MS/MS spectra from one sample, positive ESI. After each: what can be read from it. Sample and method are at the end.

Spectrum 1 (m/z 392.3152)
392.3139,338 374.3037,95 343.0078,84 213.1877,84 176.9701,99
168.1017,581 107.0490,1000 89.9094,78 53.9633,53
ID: C24H42NO3+; most likely C24H41NO3 as [M+H]+. No structure assigned. Likely class: Benzene and substituted derivatives. Estimated probability 0.96. Eluted at 417 s.
Candidates for C24H41NO3 [M+H]+, with the chance of each: CCCCCCCCCCCCCCC(=O)NC(CO)Cc1ccc(O)cc1 (in silico) (0.16); not listed (0.84)
Fragment ions: m/z 107.0490 C7H7O+; m/z 168.1017 C9H14NO2+; m/z 374.3037 C24H40NO2+ (loss of H2O); m/z 392.3139 precursor

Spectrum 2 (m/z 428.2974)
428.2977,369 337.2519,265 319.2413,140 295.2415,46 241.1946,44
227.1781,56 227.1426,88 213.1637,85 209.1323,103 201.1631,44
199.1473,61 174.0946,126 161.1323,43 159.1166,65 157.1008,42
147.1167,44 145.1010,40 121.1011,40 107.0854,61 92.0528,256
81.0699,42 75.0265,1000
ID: Best ion formula, uncertain: C27H42NOS+. Estimated probability 0.51. Eluted at 308 s.
Candidates for C27H45NO3S [M+H-2H2O]+, with the chance of each: CSCCNC(=O)CCC(C)C1CCC2C3C=CC4CC(O)CCC4(C)C3CC(O)C12C (in silico) (0.19); not listed (0.81)
Fragment ions: m/z 75.0265 C3H7S+; m/z 81.0699 C6H9+; m/z 92.0528 C3H10NS+; m/z 107.0854 C8H11+; m/z 147.1167 C11H15+; m/z 157.1008 C12H13+; m/z 159.1166 C12H15+; m/z 161.1323 C12H17+; m/z 174.0946 C8H16NOS+; m/z 199.1473 C15H19+; m/z 201.1631 C15H21+; m/z 209.1323 C16H17+; m/z 213.1637 C16H21+; m/z 227.1426 C16H19O+; m/z 241.1946 C18H25+; m/z 295.2415 C22H31+; m/z 319.2413 C24H31+; m/z 337.2519 C24H33O+ (loss of C3H9NS); m/z 428.2977 precursor

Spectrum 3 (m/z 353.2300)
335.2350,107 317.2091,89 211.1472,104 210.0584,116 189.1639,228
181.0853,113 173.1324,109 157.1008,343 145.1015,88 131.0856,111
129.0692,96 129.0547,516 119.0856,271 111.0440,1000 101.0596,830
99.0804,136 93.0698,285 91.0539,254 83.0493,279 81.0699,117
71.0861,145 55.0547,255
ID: Composition C20H33O5+; not identified further. Estimated probability 1.00. Eluted at 234 s.
Fragment ions: m/z 55.0547 C4H7+; m/z 71.0861 C5H11+; m/z 81.0699 C6H9+; m/z 83.0493 C5H7O+; m/z 91.0539 C7H7+; m/z 93.0698 C7H9+; m/z 99.0804 C6H11O+; m/z 101.0596 C5H9O2+; m/z 111.0440 C6H7O2+; m/z 119.0856 C9H11+; m/z 129.0547 C6H9O3+; m/z 129.0692 C10H9+; m/z 131.0856 C10H11+; m/z 145.1015 C11H13+; m/z 157.1008 C12H13+; m/z 173.1324 C13H17+; m/z 181.0853 C10H13O3+; m/z 189.1639 C14H21+

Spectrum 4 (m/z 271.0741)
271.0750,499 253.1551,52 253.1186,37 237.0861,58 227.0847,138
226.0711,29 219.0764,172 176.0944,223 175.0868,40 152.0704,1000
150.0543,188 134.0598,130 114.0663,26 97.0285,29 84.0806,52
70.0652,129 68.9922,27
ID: Best ion formula, uncertain: C11H15N2O4S+. Estimated probability 0.72. Eluted at 26 s.
Candidates for C11H14N2O4S [M+H]+, with the chance of each: Cc1ncc(CO)c(C2NC(C(=O)O)CS2)c1O (0.33); not listed (0.67)
Fragment ions: m/z 70.0652 C4H8N+; m/z 84.0806 C5H10N+; m/z 134.0598 C8H8NO+; m/z 150.0543 C8H8NO2+; m/z 152.0704 C8H10NO2+; m/z 175.0868 C10H11N2O+ (loss of CH4O3S); m/z 176.0944 C10H12N2O+•; m/z 219.0764 C11H11N2O3+ (loss of H4OS); m/z 227.0847 C10H15N2O2S+ (loss of CO2); m/z 237.0861 C11H13N2O4+ (loss of H2S); m/z 271.0750 precursor

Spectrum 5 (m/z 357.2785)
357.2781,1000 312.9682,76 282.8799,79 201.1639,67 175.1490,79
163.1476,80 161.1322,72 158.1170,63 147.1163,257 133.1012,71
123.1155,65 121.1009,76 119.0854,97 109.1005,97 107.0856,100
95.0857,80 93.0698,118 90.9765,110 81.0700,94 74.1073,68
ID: Composition C24H37O2+; not identified further. Estimated probability 0.98. Eluted at 432 s.
Fragment ions: m/z 81.0700 C6H9+; m/z 93.0698 C7H9+; m/z 95.0857 C7H11+; m/z 107.0856 C8H11+; m/z 109.1005 C8H13+; m/z 119.0854 C9H11+; m/z 121.1009 C9H13+; m/z 133.1012 C10H13+; m/z 147.1163 C11H15+; m/z 161.1322 C12H17+; m/z 163.1476 C12H19+; m/z 201.1639 C15H21+; m/z 357.2781 precursor

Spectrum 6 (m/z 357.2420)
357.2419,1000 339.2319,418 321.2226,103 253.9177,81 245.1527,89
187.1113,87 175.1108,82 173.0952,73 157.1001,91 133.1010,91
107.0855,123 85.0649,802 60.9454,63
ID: Composition C23H33O3+; not identified further. Estimated probability 0.99. Eluted at 201 s.
Fragment ions: m/z 85.0649 C5H9O+; m/z 107.0855 C8H11+; m/z 133.1010 C10H13+; m/z 157.1001 C12H13+; m/z 173.0952 C12H13O+; m/z 175.1108 C12H15O+; m/z 187.1113 C13H15O+; m/z 245.1527 C16H21O2+; m/z 339.2319 C23H31O2+ (loss of H2O); m/z 357.2419 precursor

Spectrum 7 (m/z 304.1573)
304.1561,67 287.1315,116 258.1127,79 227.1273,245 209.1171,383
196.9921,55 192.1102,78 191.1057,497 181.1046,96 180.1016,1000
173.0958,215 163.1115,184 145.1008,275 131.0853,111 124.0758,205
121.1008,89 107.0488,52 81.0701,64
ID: Composition C14H26NO4S+; not identified further. Estimated probability 0.94. Eluted at 193 s.
Fragment ions: m/z 81.0701 C6H9+; m/z 107.0488 C7H7O+; m/z 121.1008 C9H13+; m/z 131.0853 C10H11+; m/z 145.1008 C11H13+; m/z 163.1115 C11H15O+; m/z 173.0958 C12H13O+; m/z 180.1016 C10H14NO2+; m/z 191.1057 C12H15O2+; m/z 209.1171 C12H17O3+ (loss of C2H9NOS); m/z 227.1273 C12H19O4+ (loss of C2H7NS); m/z 287.1315 C14H23O4S+ (loss of NH3); m/z 304.1561 precursor

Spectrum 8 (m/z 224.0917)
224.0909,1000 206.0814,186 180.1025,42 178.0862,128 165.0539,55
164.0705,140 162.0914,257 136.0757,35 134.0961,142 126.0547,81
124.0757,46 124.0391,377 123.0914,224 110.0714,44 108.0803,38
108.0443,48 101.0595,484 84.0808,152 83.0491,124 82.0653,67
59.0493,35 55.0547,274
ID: Best ion formula, uncertain: C11H14NO4+. Estimated probability 0.50. Eluted at 25 s.
Fragment ions: m/z 55.0547 C4H7+; m/z 59.0493 C3H7O+; m/z 82.0653 C5H8N+; m/z 83.0491 C5H7O+; m/z 84.0808 C5H10N+; m/z 101.0595 C5H9O2+; m/z 108.0443 C6H6NO+; m/z 108.0803 C7H10N+; m/z 124.0391 C6H6NO2+; m/z 124.0757 C7H10NO+; m/z 126.0547 C6H8NO2+ (loss of C5H6O2); m/z 134.0961 C9H12N+ (loss of C2H2O4); m/z 136.0757 C8H10NO+ (loss of C3H4O3); m/z 162.0914 C10H12NO+ (loss of CH2O3); m/z 164.0705 C9H10NO2+ (loss of C2H4O2); m/z 165.0539 C9H9O3+ (loss of C2H5NO); m/z 178.0862 C10H12NO2+ (loss of CH2O2); m/z 180.1025 C10H14NO2+ (loss of CO2); m/z 206.0814 C11H12NO3+ (loss of H2O); m/z 224.0909 precursor

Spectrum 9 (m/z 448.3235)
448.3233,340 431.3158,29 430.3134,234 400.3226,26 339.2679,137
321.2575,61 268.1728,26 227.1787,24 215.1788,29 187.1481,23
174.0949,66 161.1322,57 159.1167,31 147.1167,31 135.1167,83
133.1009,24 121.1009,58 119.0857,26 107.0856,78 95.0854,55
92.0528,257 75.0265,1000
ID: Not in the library, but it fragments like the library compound (CSCCNC1CCC2(C)C(C1)CC(O)C1C2CC(O)C2(C)C(C(C)CCC(=O)O)CCC12) offset by -34.0055 = -H2O2. So [M+H]+ of C27H45NO2S. The formula is firmer than the structure. Eluted at 326 s.
Fragment ions: m/z 75.0265 C3H7S+; m/z 92.0528 C3H10NS+; m/z 95.0854 C7H11+; m/z 107.0856 C8H11+; m/z 119.0857 C9H11+; m/z 121.1009 C9H13+; m/z 133.1009 C10H13+; m/z 135.1167 C10H15+; m/z 147.1167 C11H15+; m/z 159.1167 C12H15+; m/z 161.1322 C12H17+; m/z 187.1481 C14H19+; m/z 227.1787 C17H23+; m/z 321.2575 C24H33+; m/z 430.3134 C27H44NOS+ (loss of H2O); m/z 448.3233 precursor

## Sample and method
Source: Rattus
Acquired on: Q Exactive
Study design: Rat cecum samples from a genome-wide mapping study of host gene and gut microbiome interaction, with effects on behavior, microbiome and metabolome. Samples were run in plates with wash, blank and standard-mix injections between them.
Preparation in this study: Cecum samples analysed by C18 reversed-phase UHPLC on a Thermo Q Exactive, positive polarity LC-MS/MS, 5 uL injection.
Material: cecum
Method: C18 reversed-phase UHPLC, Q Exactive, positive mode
Dataset: SEED - Rat Cecum
Repository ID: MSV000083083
